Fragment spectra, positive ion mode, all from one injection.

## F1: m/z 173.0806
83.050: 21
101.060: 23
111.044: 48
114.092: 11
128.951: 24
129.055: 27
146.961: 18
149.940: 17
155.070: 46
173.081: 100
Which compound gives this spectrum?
Ion formula C8H13O4+; adduct and structure open. May be an in-source fragment. Elutes at 0.9 min.
Annotated peaks: 83.050 = C5H7O+ (C3H6O3 lost); 101.060 = C5H9O2+ (C3H4O2 lost); 111.044 = C6H7O2+ (C2H6O2 lost); 129.055 = C6H9O3+ (C2H4O lost); 173.081 = C8H13O4+ (precursor)

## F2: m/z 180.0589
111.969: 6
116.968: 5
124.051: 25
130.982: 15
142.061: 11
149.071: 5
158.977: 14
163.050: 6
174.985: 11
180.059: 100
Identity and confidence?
No annotation. Elutes at 0.9 min.

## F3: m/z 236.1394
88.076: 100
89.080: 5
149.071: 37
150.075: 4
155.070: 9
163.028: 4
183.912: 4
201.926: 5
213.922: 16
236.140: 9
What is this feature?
C12H18N3O2+; most likely C12H17N3O2 as [M+H]+. No structure assigned. Elutes at 1.0 min.
Possible structures for C12H17N3O2 [M+H]+ (probability): N-(3-amino-4-methylphenyl)morpholine-4-carboxamide, Cc1ccc(NC(=O)N2CCOCC2)cc1N 23%; N-(5-amino-2-methylphenyl)morpholine-4-carboxamide, Cc1ccc(N)cc1NC(=O)N1CCOCC1 5%; something else 72%
Annotated peaks: 88.076 = C4H10NO+; 149.071 = C8H9N2O+ (C4H9NO lost); 236.140 = C12H18N3O2+ (precursor)

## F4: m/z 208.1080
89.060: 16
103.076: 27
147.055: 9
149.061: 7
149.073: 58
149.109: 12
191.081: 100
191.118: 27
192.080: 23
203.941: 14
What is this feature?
Best ion formula, uncertain: C10H14N3O2+. Elutes at 1.2 min.
Annotated peaks: 103.076 = C5H11O2+; 147.055 = C8H7N2O+ (C2H7NO lost); 149.061 = C9H9O2+ (CH5N3 lost); 149.073 = C8H9N2O+ (C2H5NO lost); 149.109 = C9H13N2+ (CHNO2 lost); 191.081 = C10H11N2O2+ (NH3 lost)

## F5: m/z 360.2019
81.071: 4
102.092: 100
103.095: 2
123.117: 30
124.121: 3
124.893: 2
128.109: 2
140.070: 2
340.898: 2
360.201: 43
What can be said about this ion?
C17H30NO7+; most likely C17H29NO7 as [M+H]+. No structure assigned. Elutes at 1.2 min.
Possible structures for C17H29NO7 [M+H]+ (probability): CC1(C)CC(OC(=O)CC(CC(=O)O)C(=O)O)CC(C)(C)N1CCO (in silico) 13%; something else 87%
Annotated peaks: 102.092 = C5H12NO+; 123.117 = C9H15+; 360.201 = C17H30NO7+ (precursor)

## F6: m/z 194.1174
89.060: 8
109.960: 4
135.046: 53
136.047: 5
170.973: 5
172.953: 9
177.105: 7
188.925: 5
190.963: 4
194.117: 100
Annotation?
Ion formula C11H16NO2+; adduct and structure open. Elutes at 1.4 min.
Annotated peaks: 135.046 = C8H7O2+ (C3H9N lost); 194.117 = C11H16NO2+ (precursor)

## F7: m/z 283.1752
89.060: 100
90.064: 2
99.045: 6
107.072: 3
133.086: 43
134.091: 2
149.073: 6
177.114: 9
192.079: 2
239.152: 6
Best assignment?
Neutral formula C12H26O7 ([M+H]+); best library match Hexaethylene glycol, SMILES OCCOCCOCCOCCOCCOCCO. Compound class: Organooxygen compounds. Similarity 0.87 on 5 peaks. Elutes at 1.5 min.
Annotated peaks: 89.060 = C4H9O2+ (*CCOCCO); 177.114 = C8H17O4+ (*CCOCCOCCOCCO); 239.152 = C10H23O6+ (C2H4O lost)

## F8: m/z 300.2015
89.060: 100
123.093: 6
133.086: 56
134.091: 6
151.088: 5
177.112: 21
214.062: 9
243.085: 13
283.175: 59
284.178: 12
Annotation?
C12H26O7, seen as [M+NH4]+; assigned to Hexaethylene glycol, OCCOCCOCCOCCOCCOCCO. Likely class: Organooxygen compounds. Elutes at 1.5 min.
Possible structures for C12H26O7 [M+NH4]+ (probability): Hexaethylene glycol, OCCOCCOCCOCCOCCOCCO 91%; something else 9%
Annotated peaks: 89.060 = C4H9O2+ (*CCOCCO); 283.175 = C12H27O7+ (NH3 lost)

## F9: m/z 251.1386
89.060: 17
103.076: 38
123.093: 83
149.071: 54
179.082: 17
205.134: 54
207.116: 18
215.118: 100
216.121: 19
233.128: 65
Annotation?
C13H19N2O3+; most likely C13H18N2O3 as [M+H]+. No structure assigned. Elutes at 1.6 min.
Annotated peaks: 103.076 = C5H11O2+; 123.093 = C7H11N2+; 149.071 = C8H9N2O+; 179.082 = C9H11N2O2+ (C4H8O lost); 205.134 = C12H17N2O+ (CH2O2 lost); 215.118 = C13H15N2O+ (2 H2O lost); 233.128 = C13H17N2O2+ (H2O lost)

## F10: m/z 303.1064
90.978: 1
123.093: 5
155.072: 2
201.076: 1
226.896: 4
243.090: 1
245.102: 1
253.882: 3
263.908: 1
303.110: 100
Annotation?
Unassigned. Elutes at 1.7 min.

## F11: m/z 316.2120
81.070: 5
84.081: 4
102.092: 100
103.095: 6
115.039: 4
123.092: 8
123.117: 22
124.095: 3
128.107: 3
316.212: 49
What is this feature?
C16H30NO5+; most likely C16H29NO5 as [M+H]+. No structure assigned. Likely class: Fatty Acyls. Elutes at 1.7 min.
Possible structures for C16H29NO5 [M+H]+ (probability): COC(=O)CCC(=O)OCCN1C(C)(C)CC(O)CC1(C)C 11%; CC1(C)CC(OC(=O)CCCC(=O)O)CC(C)(C)N1CCO (in silico) 3%; COC(=O)CCC(=O)OC1CC(C)(C)N(CCO)C(C)(C)C1 (in silico) 3%; something else 83%
Annotated peaks: 81.070 = C6H9+; 102.092 = C5H12NO+; 123.117 = C9H15+; 316.212 = C16H30NO5+ (precursor)

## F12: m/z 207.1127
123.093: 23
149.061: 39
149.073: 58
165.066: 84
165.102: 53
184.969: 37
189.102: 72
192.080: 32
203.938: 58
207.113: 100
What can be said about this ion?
C11H15N2O2+; most likely C11H14N2O2 as [M+H]+. No structure assigned. Elutes at 1.7 min.
Annotated peaks: 123.093 = C7H11N2+ (C4H4O2 lost); 149.061 = C9H9O2+ (C2H6N2 lost); 149.073 = C8H9N2O+ (C3H6O lost); 165.066 = C8H9N2O2+ (C3H6 lost); 165.102 = C9H13N2O+ (C2H2O lost); 189.102 = C11H13N2O+ (H2O lost); 207.113 = C11H15N2O2+ (precursor)

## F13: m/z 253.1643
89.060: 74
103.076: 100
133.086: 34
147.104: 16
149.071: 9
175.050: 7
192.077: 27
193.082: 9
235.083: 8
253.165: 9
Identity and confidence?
C11H25O6+; most likely C11H24O6 as [M+H]+. No structure assigned. Likely class: Organooxygen compounds. Elutes at 1.8 min.
Possible structures for C11H24O6 [M+H]+ (probability): 2,5,8,11,14-Pentaoxahexadecan-16-ol, COCCOCCOCCOCCOCCO 19%; something else 81%
Annotated peaks: 89.060 = C4H9O2+; 103.076 = C5H11O2+; 147.104 = C7H15O3+; 253.165 = C11H25O6+ (precursor)

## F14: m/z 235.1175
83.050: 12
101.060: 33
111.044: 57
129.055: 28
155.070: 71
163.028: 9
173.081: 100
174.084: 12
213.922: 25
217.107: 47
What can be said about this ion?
Ion formula C10H19O6+; adduct and structure open. Elutes at 1.8 min.
Annotated peaks: 83.050 = C5H7O+; 101.060 = C5H9O2+; 111.044 = C6H7O2+; 129.055 = C6H9O3+; 173.081 = C8H13O4+ (C2H6O2 lost); 217.107 = C10H17O5+ (H2O lost)

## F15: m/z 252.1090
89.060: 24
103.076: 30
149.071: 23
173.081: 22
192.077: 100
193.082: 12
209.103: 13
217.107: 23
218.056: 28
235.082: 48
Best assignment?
C10H14N5O3+; most likely C10H13N5O3 as [M+H]+. No structure assigned. Likely class: Benzene and substituted derivatives. Elutes at 1.8 min.
Annotated peaks: 89.060 = C4H9O2+; 103.076 = C5H11O2+; 149.071 = C8H9N2O+; 192.077 = C9H10N3O2+ (CH4N2O lost); 209.103 = C9H13N4O2+ (HNCO lost); 235.082 = C10H11N4O3+ (NH3 lost)

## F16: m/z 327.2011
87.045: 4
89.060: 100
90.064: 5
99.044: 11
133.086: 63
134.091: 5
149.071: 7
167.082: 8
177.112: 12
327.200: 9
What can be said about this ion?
Ion formula C14H31O8+; adduct and structure open. Likely class: Organooxygen compounds. Elutes at 1.9 min.
Annotated peaks: 87.045 = C4H7O2+; 89.060 = C4H9O2+; 99.044 = C5H7O2+; 177.112 = C8H17O4+; 327.200 = C14H31O8+ (precursor)

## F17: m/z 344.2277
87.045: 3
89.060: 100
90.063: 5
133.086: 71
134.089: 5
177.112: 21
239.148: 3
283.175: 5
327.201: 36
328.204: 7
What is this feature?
C14H30O8, seen as [M+NH4]+; assigned to heptaethylene glycol, OCCOCCOCCOCCOCCOCCOCCO. Likely class: Organooxygen compounds. Elutes at 1.9 min.
Possible structures for C14H30O8 [M+NH4]+ (probability): heptaethylene glycol, OCCOCCOCCOCCOCCOCCOCCO 96%; something else 4%
Annotated peaks: 89.060 = C4H9O2+ (*CCOCCO); 177.112 = C8H17O4+ (*CCOCCOCCOCCO); 283.175 = C12H27O7+ (*OCCOCCOCCOCCOCCOCCO); 327.201 = C14H31O8+ (NH3 lost)

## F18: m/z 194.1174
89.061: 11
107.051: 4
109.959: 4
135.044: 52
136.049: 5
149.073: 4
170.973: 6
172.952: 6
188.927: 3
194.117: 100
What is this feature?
Ion formula C11H16NO2+; adduct and structure open. Elutes at 2.0 min.
Annotated peaks: 107.051 = C7H7O+ (C4H9NO lost); 135.044 = C8H7O2+ (C3H9N lost); 194.117 = C11H16NO2+ (precursor)

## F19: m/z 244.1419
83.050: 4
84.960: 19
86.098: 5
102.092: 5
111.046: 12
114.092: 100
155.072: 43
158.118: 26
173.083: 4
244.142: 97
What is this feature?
C12H19N3NaO+; most likely C12H19N3O as [M+Na]+. No structure assigned. This ion alone may not settle the call. Elutes at 2.0 min.
Annotated peaks: 83.050 = C5H7O+; 86.098 = C5H12N+; 102.092 = C5H12NO+; 114.092 = C6H12NO+; 244.142 = C12H19N3NaO+ (precursor)

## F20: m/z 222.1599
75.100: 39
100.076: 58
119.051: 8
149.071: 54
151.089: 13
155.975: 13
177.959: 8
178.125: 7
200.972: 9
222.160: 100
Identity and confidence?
C12H20N3O+; most likely C12H19N3O as [M+H]+. No structure assigned. Likely class: Benzene and substituted derivatives. Elutes at 2.0 min.
Possible structures for C12H19N3O [M+H]+ (probability): 3-(3-amino-4-methylphenyl)-1,1-diethylurea, CCN(CC)C(=O)Nc1ccc(C)c(N)c1 12%; 3-(3-amino-2-methylphenyl)-1,1-diethylurea, CCN(CC)C(=O)Nc1cccc(N)c1C 11%; 3-(5-amino-2-methylphenyl)-1,1-diethylurea, CCN(CC)C(=O)Nc1cc(N)ccc1C 8%; something else 69%
Annotated peaks: 100.076 = C5H10NO+; 119.051 = C8H7O+; 149.071 = C8H9N2O+ (C4H11N lost); 151.089 = C8H11N2O+ (C4H9N lost); 222.160 = C12H20N3O+ (precursor)

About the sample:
Sample origin: Homo sapiens
Instrument: Q Exactive
Preparation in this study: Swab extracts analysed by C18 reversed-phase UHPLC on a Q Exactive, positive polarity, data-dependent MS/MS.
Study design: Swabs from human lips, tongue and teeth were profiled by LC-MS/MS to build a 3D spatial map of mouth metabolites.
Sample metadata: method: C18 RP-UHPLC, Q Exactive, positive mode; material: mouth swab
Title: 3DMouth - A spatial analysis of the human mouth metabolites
Tags: Human, Swab, Mouth, Teeth
Repository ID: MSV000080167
